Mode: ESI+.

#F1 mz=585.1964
m/z 147.0440:100(C9H7O2+)  131.0492:52  83.0497:28(C5H7O+)  111.0443:19(C6H7O2+)  423.1420:7  259.0970:6(C15H15O4+)  171.0804:5(C12H11O+)  213.0911:4(C14H13O2+)  275.0920:3  199.0759:2  169.0495:2
Ion formula C30H33O12+; adduct and structure open. (p = 0.99). Retention time: 6.8 min.

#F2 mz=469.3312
m/z 189.1274:100(C13H17O+)  469.3313:99(C30H45O4+ (precursor))  109.1015:79(C8H13+)  451.3208:76(C30H43O3+)  127.1119:67(C8H15O+)  99.0811:33(C6H11O+)  147.1168:32(C11H15+)  409.3094:28(C28H41O2+)  433.3096:26(C30H41O2+)  391.2997:25(C28H39O+)  325.2163:24(C22H29O2+)  283.2056:22(C20H27O+)  69.0706:19(C5H9+)  95.0859:17(C7H11+)  425.3040:17(C28H41O3+)  265.1951:16(C20H25+)  81.0705:16(C6H9+)  145.1011:16(C11H13+)  171.1167:16(C13H15+)  149.0957:15(C10H13O+)  113.0964:15(C7H13O+)  161.1329:14(C12H17+)
Ion formula C30H45O4+; adduct and structure open. Likely class: Steroids and steroid derivatives. (p = 1.00). Retention time: 6.8 min.

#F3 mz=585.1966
m/z 147.0440:100(C9H7O2+)  131.0493:47  83.0496:26(C5H7O+)  111.0444:14(C6H7O2+)  275.0916:7(C15H15O5+)  423.1408:6  171.0802:4(C12H11O+)  259.0971:4(C15H15O4+)  447.2222:3  140.1245:3  212.9644:3  325.8462:3  199.0755:3  94.8937:3  61.0269:3
Ion formula C30H33O12+; adduct and structure open. (p = 0.99). Retention time: 6.9 min.

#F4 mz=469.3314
m/z 189.1274:100(C13H17O+)  469.3308:75(C30H45O4+ (precursor))  451.3210:72(C30H43O3+)  127.1119:64(C8H15O+)  147.1169:62(C11H15+)  391.2987:46(C28H39O+)  409.3085:41  433.3102:24(C30H41O2+)  135.0806:18(C9H11O+)  113.0962:16(C7H13O+)  123.0808:15(C8H11O+)  177.0546:15(C10H9O3+)  147.0440:11(C9H7O2+)  199.1115:11(C14H15O+)  171.1175:10(C13H15+)  145.1015:8(C11H13+)  109.1016:8(C8H13+)  265.1601:8(C19H21O+)  105.0701:8(C8H9+)  221.1902:7(C15H25O+)  217.1240:7  159.1163:7(C12H15+)
Ion formula C30H45O4+; adduct and structure open. Likely class: Steroids and steroid derivatives. (p = 1.00). Retention time: 6.9 min.

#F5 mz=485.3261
m/z 485.3259:100(C30H45O5+ (precursor))  467.3155:57(C30H43O4+)  127.1118:31(C8H15O+)  109.1014:25(C8H13+)  189.1273:22(C13H17O+)  125.0962:17(C8H13O+)  135.0805:16(C9H11O+)  151.1117:15(C10H15O+)  69.0705:14(C5H9+)  147.1168:12(C11H15+)  449.3051:11(C30H41O3+)  323.2006:11(C22H27O2+)  341.2111:10(C22H29O3+)  107.0859:9(C8H11+)  281.1899:7(C20H25O+)  187.1118:7(C13H15O+)  263.1792:7(C20H23+)  389.2834:6(C28H37O+)  407.2933:6(C28H39O2+)  161.1324:5(C12H17+)  305.1895:5  175.1120:4(C12H15O+)
Ion formula C30H45O5+; adduct and structure open. Likely class: Steroids and steroid derivatives. (p = 1.00). Retention time: 6.9 min.

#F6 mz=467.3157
m/z 467.3153:100(C30H43O4+ (precursor))  189.1273:40(C13H17O+)  263.1793:36(C20H23+)  449.3049:35(C30H41O3+)  147.1168:35(C11H15+)  127.1118:29(C8H15O+)  407.2943:26(C28H39O2+)  425.3042:23(C28H41O3+)  69.0706:22(C5H9+)  389.2840:20(C28H37O+)  135.0805:18(C9H11O+)  305.1902:17(C22H25O+)  109.1015:17(C8H13+)  125.0962:16(C8H13O+)  323.2002:16(C22H27O2+)  191.0700:16(C11H11O3+)  281.1896:13(C20H25O+)  431.2946:12(C30H39O2+)  107.0858:12(C8H11+)  161.1326:10(C12H17+)  175.1115:10(C12H15O+)  171.1170:9(C13H15+)
Ion formula C30H43O4+; adduct and structure open. Likely class: Steroids and steroid derivatives. (p = 0.99). Retention time: 6.9 min.

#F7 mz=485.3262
m/z 485.3260:100(C30H45O5+ (precursor))  467.3155:60(C30H43O4+)  127.1118:32(C8H15O+)  189.1273:22(C13H17O+)  109.1015:21(C8H13+)  125.0962:15(C8H13O+)  69.0697:15(C5H9+)  135.0805:15(C9H11O+)  151.1118:14(C10H15O+)  449.3049:12(C30H41O3+)  147.1167:11(C11H15+)  323.2007:11(C22H27O2+)  341.2107:10(C22H29O3+)  107.0859:8(C8H11+)  281.1894:7(C20H25O+)  187.1117:7(C13H15O+)  263.1795:6(C20H23+)  389.2845:6(C28H37O+)  407.2939:6(C28H39O2+)  175.1119:5(C12H15O+)  161.1323:5(C12H17+)  305.1888:4
Ion formula C30H45O5+; adduct and structure open. Likely class: Steroids and steroid derivatives. (p = 1.00). Retention time: 6.9 min.

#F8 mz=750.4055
m/z 485.3257:100(C30H45O5+)  467.3150:80(C30H43O4+)  449.3041:26(C30H41O3+)  127.0391:18(C6H7O3+)  127.1116:18(C8H15O+)  189.1272:11(C13H17O+)  85.0290:10(C4H5O2+)  263.1800:10(C20H23+)  147.1165:9(C11H15+)  389.2831:9(C28H37O+)  109.1016:9(C8H13+)  109.0288:8(C6H5O2+)  407.2951:8(C28H39O2+)  135.0806:8(C9H11O+)  125.0962:7(C8H13O+)  107.0858:7(C8H11+)  425.3039:7(C28H41O3+)  145.0494:6(C6H9O4+)  105.0186:6(C3H5O4+)  323.2019:6(C22H27O2+)  301.2166:6(C20H29O2+)  231.0490:6
C39H60NO13+; most likely C39H56O13 as [M+NH4]+. No structure assigned. Likely class: Steroids and steroid derivatives. (p = 0.96). Retention time: 7.0 min.

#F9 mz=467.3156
m/z 467.3151:100(C30H43O4+ (precursor))  191.0702:54(C11H11O3+)  189.1275:41(C13H17O+)  127.1116:33(C8H15O+)  263.1783:28  147.1169:26(C11H15+)  449.3056:26(C30H41O3+)  407.2948:24(C28H39O2+)  69.0706:22(C5H9+)  425.3068:22(C28H41O3+)  109.1015:19(C8H13+)  135.0804:18(C9H11O+)  131.0488:18  323.2002:17(C22H27O2+)  389.2823:16  305.1892:15(C22H25O+)  125.0961:14(C8H13O+)  281.1897:12(C20H25O+)  431.2948:11(C30H39O2+)  161.1325:11(C12H17+)  107.0855:9(C8H11+)  83.0496:9(C5H7O+)
Ion formula C30H43O4+; adduct and structure open. (p = 0.99). Retention time: 7.0 min.

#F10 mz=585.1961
m/z 147.0439:100(C9H7O2+)  131.0492:44  83.0496:26(C5H7O+)  111.0443:16(C6H7O2+)  423.1438:6(C24H23O7+)  259.0959:5(C15H15O4+)  213.0905:5(C14H13O2+)  171.0805:5(C12H11O+)  275.0909:5(C15H15O5+)  199.0759:3  169.0495:2  257.0805:2  55.0551:2
Ion formula C30H33O12+; adduct and structure open. (p = 0.99). Retention time: 7.0 min.

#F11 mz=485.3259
m/z 485.3261:100(C30H45O5+ (precursor))  467.3152:65(C30H43O4+)  127.1118:34(C8H15O+)  189.1272:24(C13H17O+)  109.1015:21(C8H13+)  125.0962:18(C8H13O+)  323.2002:15(C22H27O2+)  151.1116:14(C10H15O+)  69.0706:13(C5H9+)  147.1173:12(C11H15+)  135.0805:12(C9H11O+)  449.3029:12  107.0858:9(C8H11+)  341.2116:9(C22H29O3+)  281.1896:8(C20H25O+)  263.1790:7(C20H23+)  159.1167:6(C12H15+)  145.1010:5(C11H13+)  123.1171:5(C9H15+)  187.1112:5(C13H15O+)  407.2964:5(C28H39O2+)  171.1173:5(C13H15+)
Ion formula C30H45O5+; adduct and structure open. Likely class: Steroids and steroid derivatives. (p = 1.00). Retention time: 7.0 min.

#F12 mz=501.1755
m/z 201.0546:100(C12H9O3+)  355.1174:53(C20H19O6+)  337.1065:24(C20H17O5+)  305.0803:16(C19H13O4+)  325.1073:12(C19H17O5+)  137.0597:12(C8H9O2+)  175.0390:9(C10H7O3+)  501.1752:6(C26H29O10+ (precursor))  307.0968:6(C19H15O4+)  131.0492:6  177.0541:6(C10H9O3+)  179.0702:5(C10H11O3+)  231.0653:5(C13H11O4+)  293.0821:5(C18H13O4+)  277.0852:4(C18H13O3+)  83.0494:4  147.0444:4  161.0600:4  151.0758:3  311.0920:3  180.0794:3  314.0449:3
Ion formula C26H29O10+; adduct and structure open. (p = 0.96). Retention time: 7.0 min.

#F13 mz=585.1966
m/z 147.0440:100(C9H7O2+)  131.0492:64  83.0497:24(C5H7O+)  111.0441:19(C6H7O2+)  163.0388:17(C9H7O3+)  275.0912:8(C15H15O5+)  152.0497:5  506.3242:5  259.0970:5(C15H15O4+)  504.8015:5  52.9094:4  184.8895:4
Ion formula C30H33O12+; adduct and structure open. (p = 0.99). Retention time: 7.0 min.

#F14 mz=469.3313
m/z 469.3310:100(C30H45O4+ (precursor))  189.1273:89(C13H17O+)  451.3201:67(C30H43O3+)  109.1015:62(C8H13+)  127.1118:60(C8H15O+)  147.1167:35(C11H15+)  99.0808:26(C6H11O+)  433.3110:22(C30H41O2+)  409.3099:22(C28H41O2+)  391.2993:18(C28H39O+)  325.2166:16(C22H29O2+)  113.0964:16(C7H13O+)  265.1946:16(C20H25+)  283.2051:15(C20H27O+)  171.1167:15(C13H15+)  81.0704:15(C6H9+)  69.0706:15(C5H9+)  145.1009:13(C11H13+)  153.1271:13(C10H17O+)  95.0860:12(C7H11+)  425.3048:12(C28H41O3+)  297.2206:11(C21H29O+)
Ion formula C30H45O4+; adduct and structure open. Likely class: Steroids and steroid derivatives. (p = 1.00). Retention time: 7.0 min.

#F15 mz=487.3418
m/z 127.1119:100(C8H15O+)  99.0808:45(C6H11O+)  109.1015:41(C8H13+)  189.1273:35(C13H17O+)  469.3302:33(C30H45O4+)  283.2059:23(C20H27O+)  451.3211:22(C30H43O3+)  325.2169:21(C22H29O2+)  147.1167:19(C11H15+)  81.0705:18(C6H9+)  297.2198:18  265.1953:15(C20H25+)  343.2266:13(C22H31O3+)  171.1166:10(C13H15+)  177.0880:9  135.0802:9(C9H11O+)  307.2058:9  95.0858:8(C7H11+)  487.3441:8(C30H47O5+ (precursor))  315.2324:7(C21H31O2+)  433.3091:7(C30H41O2+)  175.1118:7(C12H15O+)
Ion formula C30H47O5+; adduct and structure open. (p = 1.00). Retention time: 7.0 min.

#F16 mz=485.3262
m/z 485.3258:100(C30H45O5+ (precursor))  467.3164:67(C30H43O4+)  127.1118:41(C8H15O+)  109.1016:27(C8H13+)  189.1274:22(C13H17O+)  151.1116:21(C10H15O+)  135.0801:20(C9H11O+)  69.0706:18(C5H9+)  125.0961:17(C8H13O+)  147.1167:16(C11H15+)  449.3042:16(C30H41O3+)  323.2012:12(C22H27O2+)  107.0857:11(C8H11+)  281.1889:10  341.2111:8(C22H29O3+)  407.2929:7  263.1797:7(C20H23+)  187.1114:7(C13H15O+)  161.1326:7(C12H17+)  389.2844:6(C28H37O+)  121.1012:6(C9H13+)  305.1898:5
Ion formula C30H45O5+; adduct and structure open. Likely class: Steroids and steroid derivatives. (p = 1.00). Retention time: 7.1 min.

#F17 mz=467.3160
m/z 191.0701:100(C11H11O3+)  467.3163:59(C30H43O4+ (precursor))  131.0493:33  83.0496:16(C5H7O+)  263.1786:15(C20H23+)  449.3048:14(C30H41O3+)  147.1167:13(C11H15+)  189.1273:9(C13H17O+)  111.0443:9(C6H7O2+)  425.3054:8(C28H41O3+)  389.2833:8(C28H37O+)  407.2958:8(C28H39O2+)  127.1119:7(C8H15O+)  109.1014:7(C8H13+)  259.0969:7(C15H15O4+)  431.2941:6(C30H39O2+)  319.1184:5  305.1883:5  69.0705:5(C5H9+)  281.1895:5(C20H25O+)  321.0392:4  151.0753:4
Ion formula C30H43O4+; adduct and structure open. (p = 0.99). Retention time: 7.1 min.

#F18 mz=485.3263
m/z 485.3254:100(C30H45O5+ (precursor))  467.3153:67(C30H43O4+)  127.1118:34(C8H15O+)  109.1015:26(C8H13+)  189.1271:23(C13H17O+)  125.0963:19(C8H13O+)  69.0705:18(C5H9+)  135.0808:16(C9H11O+)  341.2113:14(C22H29O3+)  147.1171:13(C11H15+)  449.3050:13(C30H41O3+)  151.1116:12(C10H15O+)  161.1329:10(C12H17+)  107.0858:9(C8H11+)  263.1796:8(C20H23+)  323.1984:8  407.2974:7(C28H39O2+)  281.1893:7(C20H25O+)  175.1122:7(C12H15O+)  389.2809:6  353.2462:5  149.0963:5(C10H13O+)
Ion formula C30H45O5+; adduct and structure open. Likely class: Steroids and steroid derivatives. (p = 1.00). Retention time: 7.1 min.

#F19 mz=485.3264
m/z 485.3256:100(C30H45O5+ (precursor))  467.3161:56(C30H43O4+)  127.1117:33(C8H15O+)  189.1271:29(C13H17O+)  109.1013:26(C8H13+)  69.0705:19(C5H9+)  125.0963:18(C8H13O+)  135.0805:17(C9H11O+)  151.1120:16(C10H15O+)  323.2007:15(C22H27O2+)  449.3032:14  341.2118:10(C22H29O3+)  389.2818:10  107.0857:9(C8H11+)  281.1901:9(C20H25O+)  478.8114:8  147.1167:8(C11H15+)  293.9956:8  153.9271:7
Ion formula C30H45O5+; adduct and structure open. Likely class: Steroids and steroid derivatives. (p = 1.00). Retention time: 7.2 min.

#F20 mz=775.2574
m/z 775.2565:100(C39H44NaO15+ (precursor))  203.0525:19(C6H12NaO6+)  447.1419:19(C24H24NaO7+)  131.0492:11  595.1937:8(C33H32NaO9+)  351.1037:6(C24H15O3+)  627.2080:5  299.0893:5(C15H16NaO5+)  479.1538:4  213.1071:4  149.0597:3(C9H9O2+)
C39H44NaO15+; most likely C39H44O15 as [M+Na]+. No structure assigned. Another ion of the same compound would help confirm this. (p = 0.91). Retention time: 7.2 min.

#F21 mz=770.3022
m/z 131.0492:100  259.0963:77(C15H15O4+)  149.0598:39(C9H9O2+)  121.0651:11(C8H9O+)  407.1493:10(C24H23O6+)  111.0444:9(C6H7O2+)  83.0497:5(C5H7O+)  93.0703:5(C7H9+)  103.0548:4(C8H7+)  277.1078:3
C39H48NO15+; most likely C39H44O15 as [M+NH4]+. No structure assigned. (p = 0.98). Retention time: 7.2 min.

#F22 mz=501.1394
m/z 309.0756:100(C18H13O5+)  327.0857:61(C18H15O6+)  283.0960:39(C17H15O4+)  277.0488:31(C17H9O4+)  337.0706:29(C19H13O6+)  251.0698:26(C16H11O3+)  257.0803:26(C15H13O4+)  265.0860:22(C17H13O3+)  256.0729:12(C15H12O4+•)  233.0596:10(C16H9O2+)  111.0443:9(C6H7O2+)  231.0296:7(C12H7O5+)  442.1269:6  239.0690:6  83.0495:6(C5H7O+)  131.0495:5  190.0601:5  200.0569:5
Ion formula C25H25O11+; adduct and structure open. (p = 0.97). Retention time: 7.2 min.

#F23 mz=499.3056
m/z 499.3050:100(C30H43O6+ (precursor))  135.0805:86(C9H11O+)  189.1273:76(C13H17O+)  323.2006:65(C22H27O2+)  481.2948:63(C30H41O5+)  111.0808:60(C7H11O+)  147.1168:56(C11H15+)  139.0753:53(C8H11O2+)  263.1790:45(C20H23+)  341.2112:42(C22H29O3+)  281.1899:42(C20H25O+)  463.2845:40(C30H39O4+)  387.2167:39(C23H31O5+)  305.1901:35(C22H25O+)  369.2054:31(C23H29O4+)  403.2619:28  187.1119:25(C13H15O+)  107.0858:21(C8H11+)  175.1120:20(C12H15O+)  141.0908:19(C8H13O2+)  421.2752:18(C28H37O3+)  165.0913:17(C10H13O2+)
Ion formula C30H43O6+; adduct and structure open. Likely class: Steroids and steroid derivatives. (p = 1.00). Retention time: 7.3 min.

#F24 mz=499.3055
m/z 499.3051:100(C30H43O6+ (precursor))  111.0807:93(C7H11O+)  481.2946:76(C30H41O5+)  139.0753:70(C8H11O2+)  135.0805:70(C9H11O+)  189.1275:63(C13H17O+)  369.2056:62(C23H29O4+)  387.2172:58(C23H31O5+)  323.2004:52(C22H27O2+)  341.2116:49(C22H29O3+)  147.1168:44(C11H15+)  263.1790:32(C20H23+)  305.1902:32(C22H25O+)  281.1902:32(C20H25O+)  165.0911:31(C10H13O2+)  187.1113:30(C13H15O+)  463.2829:27(C30H39O4+)  315.1962:26(C20H27O3+)  403.2634:22(C28H35O2+)  107.0857:21(C8H11+)  109.1015:20(C8H13+)  123.0807:19(C8H11O+)
Ion formula C30H43O6+; adduct and structure open. Likely class: Steroids and steroid derivatives. (p = 1.00). Retention time: 7.3 min.

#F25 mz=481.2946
m/z 481.2945:100(C30H41O5+ (precursor))  95.0496:35(C6H7O+)  463.2839:16(C30H39O4+)  189.1273:15(C13H17O+)  97.0652:12(C6H9O+)  67.0549:9(C5H7+)  123.0805:7(C8H11O+)  111.0807:7(C7H11O+)  325.2155:6(C22H29O2+)  147.1167:5(C11H15+)  187.1114:5(C13H15O+)  151.1118:5(C10H15O+)  107.0857:4(C8H11+)  307.2051:4(C22H27O+)  139.0753:4(C8H11O2+)  265.1945:4(C20H25+)  403.2628:4(C28H35O2+)  175.1116:4(C12H15O+)  161.0959:4(C11H13O+)  165.0910:4(C10H13O2+)  159.1165:3(C12H15+)  445.2727:3(C30H37O3+)
Ion formula C30H41O5+; adduct and structure open. Likely class: Steroids and steroid derivatives. (p = 1.00) Possibly an in-source product of F23. Retention time: 7.4 min.

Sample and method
Organism or sample type: Veronicastrum virginicum
MS platform: Orbitrap Fusion
Setting: botanical garden, adult live plants
Material: flower
Title: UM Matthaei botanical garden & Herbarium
Keywords: Plant peptides
